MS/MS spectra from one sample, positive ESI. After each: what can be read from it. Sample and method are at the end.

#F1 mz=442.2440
95.0857: 4587 = C7H11+;
107.0856: 5815 = C8H11+;
109.0649: 5605 = C7H9O+;
119.0856: 5225 = C9H11+;
123.0804: 4570 = C8H11O+;
315.1596: 4946 = C19H23O4+;
329.1751: 6367 = C20H25O4+;
347.1488: 5605 = C19H23O6+;
347.1864: 6416 = C20H27O5+;
357.1701: 5518 = C21H25O5+;
361.2014: 5737 = C21H29O5+;
375.1812: 7974 = C21H27O6+;
379.1731: 4648;
389.1956: 7227 = C22H29O6+;
393.1533: 6577;
393.1926: 5615;
407.1685: 6279;
407.2077: 10000 = C22H31O7+
Call: C22H36NO8+; most likely C22H32O8 as [M+NH4]+. No structure assigned. Confidence 0.97. tR 7.8 min.

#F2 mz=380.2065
107.0856: 1338 = C8H11+;
257.1540: 1976 = C17H21O2+;
267.1384: 1484 = C18H19O2+;
271.1696: 2357 = C18H23O2+;
281.1538: 1664 = C19H21O2+;
285.1489: 2856 = C18H21O3+;
299.1646: 4629 = C19H23O3+;
303.1595: 1947 = C18H23O4+;
313.1437: 1797 = C19H21O4+;
317.1747: 5547 = C19H25O4+;
327.1594: 3594 = C20H23O4+;
327.1963: 1649;
331.1546: 1903 = C19H23O5+;
345.1702: 10000 = C20H25O5+;
345.2069: 1907;
363.1427: 1671;
363.1808: 9756 = C20H27O6+;
380.2116: 2026 = C20H30NO6+ precursor
Call: C20H30NO6+; most likely C20H26O6 as [M+NH4]+. No structure assigned. Confidence 0.98. tR 7.8 min.

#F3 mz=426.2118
107.0856: 4114 = C8H11+;
133.1012: 4460 = C10H13+;
271.1333: 4246;
285.1492: 4417 = C18H21O3+;
299.1645: 4121 = C19H23O3+;
313.1440: 4893 = C19H21O4+;
313.1801: 3916 = C20H25O3+;
331.1545: 8032 = C19H23O5+;
345.1702: 6689 = C20H25O5+;
349.1648: 4341 = C19H25O6+;
359.1490: 5688 = C20H23O6+;
363.1808: 5669 = C20H27O6+;
373.1640: 4939 = C21H25O6+;
373.2023: 6528;
377.1599: 8252 = C20H25O7+;
391.1751: 10000 = C21H27O7+;
391.2136: 6494;
409.1830: 7666
Call: C21H32NO8+; most likely C21H28O8 as [M+NH4]+. No structure assigned. Confidence 0.97. tR 7.8 min.

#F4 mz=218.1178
97.0649: 582 = C6H9O+;
125.0598: 1681 = C7H9O2+;
143.0731: 481;
146.0602: 8779 = C9H8NO+;
158.0966: 3665 = C11H12N+;
168.0809: 680 = C12H10N+;
186.0915: 10000 = C12H12NO+;
200.1070: 1065 = C13H14NO+;
218.1178: 3958 = C13H16NO2+ precursor
Call: C13H16NO2+; most likely C13H15NO2 as [M+H]+. No structure assigned. Confidence 0.77. tR 7.8 min.

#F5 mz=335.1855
93.0699: 4253 = C7H9+;
95.0856: 6968 = C7H11+;
105.0700: 4272 = C8H9+;
107.0856: 5308 = C8H11+;
119.0856: 5293 = C9H11+;
121.1013: 4839 = C9H13+;
133.1013: 4758 = C10H13+;
145.1013: 4663 = C11H13+;
159.1171: 4653 = C12H15+;
171.1168: 4709 = C13H15+;
243.1384: 4465 = C16H19O2+;
257.1539: 5249 = C17H21O2+;
271.1695: 5503 = C18H23O2+;
299.2009: 5454;
303.1595: 4426 = C18H23O4+;
317.1749: 9204 = C19H25O4+;
317.2115: 6782;
335.1850: 10000 = C19H27O5+ precursor
Call: Composition C19H27O5+; not identified further. Confidence 1.00. tR 7.8 min.

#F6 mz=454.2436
95.0857: 3455 = C7H11+;
99.0442: 3035 = C5H7O2+;
107.0856: 3276 = C8H11+;
119.0856: 3267 = C9H11+;
121.1013: 2979 = C9H13+;
159.1171: 3062 = C12H15+;
313.1802: 3137 = C20H25O3+;
341.1752: 4436 = C21H25O4+;
355.1913: 3633 = C22H27O4+;
359.1860: 4561 = C21H27O5+;
373.2017: 5840 = C22H29O5+;
387.1818: 5435 = C22H27O6+;
391.2180: 3254;
401.1931: 5508;
405.1983: 3398;
419.1661: 4072;
419.2073: 10000 = C23H31O7+;
437.2289: 3660
Call: C23H36NO8+; most likely C23H32O8 as [M+NH4]+. No structure assigned. Confidence 0.98. tR 7.9 min.

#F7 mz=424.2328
107.0856: 3286 = C8H11+;
119.0856: 2798 = C9H11+;
283.1695: 2847 = C19H23O2+;
311.1644: 3438 = C20H23O3+;
325.1800: 2578 = C21H25O3+;
329.1753: 3875 = C20H25O4+;
343.1909: 5117 = C21H27O4+;
347.1857: 2812 = C20H27O5+;
357.1704: 2917 = C21H25O5+;
361.1639: 2781 = C20H25O6+;
361.2015: 3093 = C21H29O5+;
371.1859: 5903 = C22H27O5+;
375.1431: 2646;
375.1812: 3354 = C21H27O6+;
389.1577: 4189;
389.1964: 10000 = C22H29O6+;
407.1680: 3904;
407.2078: 6729 = C22H31O7+
Call: C22H34NO7+; most likely C22H30O7 as [M+NH4]+. No structure assigned. Confidence 0.98. tR 7.9 min.

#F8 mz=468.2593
93.0702: 4434 = C7H9+;
95.0857: 5698 = C7H11+;
99.0443: 5137 = C5H7O2+;
107.0857: 5210 = C8H11+;
119.0856: 5068 = C9H11+;
123.0803: 4397 = C8H11O+;
133.1010: 6416 = C10H13+;
149.0966: 4465 = C10H13O+;
192.1383: 10000 = C12H18NO+;
295.1047: 4429 = C14H17NO6+•;
355.1909: 4705 = C22H27O4+;
369.2067: 4900 = C23H29O4+;
373.1641: 5278 = C21H25O6+;
387.2213: 5352;
415.2138: 9946;
419.1630: 5728;
433.1825: 8105;
433.2343: 9766
Call: Composition C24H38NO8+; not identified further. Confidence 0.98. tR 7.9 min.

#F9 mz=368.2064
101.0599: 2065 = C5H9O2+;
199.1330: 4629 = C11H19O3+;
227.1431: 2195 = C16H19O+;
231.1383: 2754 = C15H19O2+;
245.1539: 2111 = C16H21O2+;
255.1382: 3147 = C17H19O2+;
259.1696: 2119 = C17H23O2+;
273.1490: 3591 = C17H21O3+;
287.1646: 4150 = C18H23O3+;
291.1596: 2605 = C17H23O4+;
301.1440: 3271 = C18H21O4+;
305.1752: 4792 = C18H25O4+;
315.1592: 4341 = C19H23O4+;
315.1960: 2198;
319.1547: 4775 = C18H23O5+;
333.1701: 10000 = C19H25O5+;
333.2067: 2942;
351.1809: 8018 = C19H27O6+
Call: C19H30NO6+; most likely C19H26O6 as [M+NH4]+. No structure assigned. Confidence 0.96. tR 7.9 min.

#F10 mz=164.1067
93.0700: 1049 = C7H9+;
106.0370: 393;
109.0651: 286 = C7H9O+;
119.0493: 6919 = C8H7O+;
164.1072: 10000 = C10H14NO+ precursor
Call: Composition C10H14NO+; not identified further. Confidence 1.00. tR 7.9 min.

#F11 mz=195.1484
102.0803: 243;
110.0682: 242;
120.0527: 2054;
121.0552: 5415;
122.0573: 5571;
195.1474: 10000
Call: No confident match or formula. tR 7.9 min.

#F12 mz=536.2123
89.0599: 1210 = C4H9O2+;
149.0236: 10000 = C8H5O3+;
161.0601: 455 = C10H9O2+;
189.0548: 724 = C11H9O3+;
192.1385: 800 = C12H18NO+;
193.0499: 651 = C10H9O4+;
207.0655: 5088 = C11H11O4+;
265.1074: 4651 = C14H17O5+;
295.1180: 3625 = C15H19O6+
Call: C26H34NO11+; most likely C26H30O11 as [M+NH4]+. No structure assigned. Confidence 0.99. tR 8.0 min.

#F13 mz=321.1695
81.0702: 3574 = C6H9+;
83.0858: 10000 = C6H11+;
89.0599: 5195;
93.0700: 2766 = C7H9+;
95.0856: 3411 = C7H11+;
97.1013: 3843 = C7H13+;
107.0856: 3279 = C8H11+;
119.0857: 2878 = C9H11+;
130.1590: 3293;
133.1013: 2925 = C10H13+;
157.1014: 2708 = C12H13+;
159.1170: 2859 = C12H15+;
243.1382: 3274 = C16H19O2+;
257.1543: 3545 = C17H21O2+;
279.0955: 4751;
303.1594: 5347 = C18H23O4+;
303.1957: 3198;
321.1702: 5312 = C18H25O5+ precursor
Call: C18H25O5+; most likely C18H24O5 as [M+H]+. No structure assigned. Confidence 0.90. tR 8.0 min.

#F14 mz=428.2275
97.0649: 4250 = C6H9O+;
107.0856: 4329 = C8H11+;
109.0651: 3574 = C7H9O+;
115.0755: 10000 = C6H11O2+;
117.0910: 3545 = C6H13O2+;
119.0859: 4299 = C9H11+;
192.1385: 4688 = C12H18NO+;
273.1484: 4189;
301.1438: 3389 = C18H21O4+;
315.1597: 5571 = C19H23O4+;
329.1751: 3882 = C20H25O4+;
333.1699: 6851 = C19H25O5+;
343.1542: 3357 = C20H23O5+;
347.1857: 5859 = C20H27O5+;
361.1647: 7856 = C20H25O6+;
375.1789: 5796;
379.1754: 6196 = C20H27O7+;
393.1913: 9756 = C21H29O7+
Call: Composition C21H34NO8+; not identified further. Confidence 1.00. tR 8.0 min.

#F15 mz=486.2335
91.0542: 2285 = C7H7+;
93.0701: 2734 = C7H9+;
95.0493: 3130 = C6H7O+;
95.0857: 2454 = C7H11+;
97.0649: 2328 = C6H9O+;
99.0442: 2539 = C5H7O2+;
107.0859: 2786 = C8H11+;
109.0649: 4800 = C7H9O+;
109.1013: 2781 = C8H13+;
119.0492: 2922 = C8H7O+;
121.1010: 2333 = C9H13+;
123.0808: 2314 = C8H11O+;
135.0807: 2440 = C9H11O+;
149.0963: 2871 = C10H13O+;
165.0914: 2405 = C10H13O2+;
167.1069: 4155 = C10H15O2+;
192.1384: 10000 = C12H18NO+;
437.1758: 2795
Call: Composition C23H36NO10+; not identified further. Confidence 1.00. tR 8.0 min.

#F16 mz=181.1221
79.0545: 154 = C6H7+;
81.0701: 301 = C6H9+;
93.0699: 465 = C7H9+;
95.0856: 676 = C7H11+;
107.0856: 1334 = C8H11+;
109.1012: 125 = C8H13+;
119.0856: 151 = C9H11+;
121.0649: 163 = C8H9O+;
121.1012: 871 = C9H13+;
123.0805: 458 = C8H11O+;
125.0598: 249 = C7H9O2+;
135.1169: 2384 = C10H15+;
139.0755: 460 = C8H11O2+;
145.1013: 593 = C11H13+;
149.0962: 529;
153.1276: 166 = C10H17O+;
163.1118: 1954 = C11H15O+;
181.1224: 10000 = C11H17O2+ precursor
Call: Putatively Dihydroactinidiolide (C11H16O2, [M+H]+): CC1(C)CCCC2(C)OC(=O)C=C12. tR 8.0 min.

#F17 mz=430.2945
81.0701: 1968 = C6H9+;
93.0701: 2581 = C7H9+;
95.0492: 3193 = C6H7O+;
95.0856: 2164 = C7H11+;
96.0809: 9307 = C6H10N+;
107.0856: 2654 = C8H11+;
109.0650: 3164 = C7H9O+;
109.1014: 2046 = C8H13+;
112.0758: 9106 = C6H10NO+;
119.0858: 2343 = C9H11+;
121.0649: 2578 = C8H9O+;
121.1013: 2300 = C9H13+;
133.1013: 1862 = C10H13+;
145.1013: 1851 = C11H13+;
217.1224: 2100 = C14H17O2+;
235.1323: 2517 = C14H19O3+;
363.1806: 1853;
430.2956: 10000 = C26H40NO4+ precursor
Call: Composition C26H40NO4+; not identified further. Confidence 0.98. tR 8.0 min.

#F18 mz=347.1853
81.0702: 3240 = C6H9+;
93.0700: 2400 = C7H9+;
95.0856: 3101 = C7H11+;
105.0701: 2462 = C8H9+;
107.0857: 3296 = C8H11+;
119.0857: 2563 = C9H11+;
131.0854: 2358 = C10H11+;
135.0803: 2358 = C9H11O+;
145.1013: 2622 = C11H13+;
157.1014: 2493 = C12H13+;
159.1169: 2488 = C12H15+;
171.1168: 2522 = C13H15+;
269.1541: 3013 = C18H21O2+;
283.1698: 3147 = C19H23O2+;
301.1804: 3186 = C19H25O3+;
311.1642: 2418 = C20H23O3+;
329.1752: 6768 = C20H25O4+;
347.1856: 10000 = C20H27O5+ precursor
Call: Composition C20H27O5+; not identified further. Confidence 1.00. tR 8.1 min.

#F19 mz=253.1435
85.0649: 2455 = C5H9O+;
107.0856: 1755 = C8H11+;
109.0649: 1747 = C7H9O+;
119.0856: 2183 = C9H11+;
127.0754: 1655 = C7H11O2+;
133.1012: 2261 = C10H13+;
147.1169: 2108 = C11H15+;
157.1014: 1959 = C12H13+;
159.1170: 4800 = C12H15+;
173.1326: 3848 = C13H17+;
179.0704: 2512 = C10H11O3+;
197.0809: 5771 = C10H13O4+;
199.1481: 2472;
207.1380: 10000 = C13H19O2+;
217.1588: 2311;
221.1174: 1870 = C13H17O3+;
235.1693: 1973;
253.1434: 6768 = C14H21O4+ precursor
Call: C14H21O4+; most likely C14H20O4 as [M+H]+. No structure assigned. Confidence 0.93. tR 8.1 min.

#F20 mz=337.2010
81.0701: 2446 = C6H9+;
93.0700: 2452 = C7H9+;
95.0856: 2460 = C7H11+;
97.0285: 2512 = C5H5O2+;
107.0856: 2372 = C8H11+;
109.1013: 2224 = C8H13+;
119.0856: 2205 = C9H11+;
121.1012: 2211 = C9H13+;
133.1013: 2307 = C10H13+;
151.0755: 3738 = C9H11O2+;
189.1276: 2125 = C13H17O+;
217.1226: 2238 = C14H17O2+;
235.1330: 8008 = C14H19O3+;
259.1333: 2175 = C16H19O3+;
301.1801: 2118 = C19H25O3+;
319.1543: 2155;
319.1907: 2754 = C19H27O4+;
337.2013: 10000 = C19H29O5+ precursor
Call: Composition C19H29O5+; not identified further. Confidence 1.00. tR 8.1 min.

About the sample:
Source given for the study: environmental samples
Acquired on: Q Exactive
Study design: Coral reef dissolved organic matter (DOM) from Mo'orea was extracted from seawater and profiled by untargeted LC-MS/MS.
Setting: coral reef, Mo'orea
Material: seawater DOM (PPL extract)
Method: Q Exactive LC-MS/MS, PPL extract
Study: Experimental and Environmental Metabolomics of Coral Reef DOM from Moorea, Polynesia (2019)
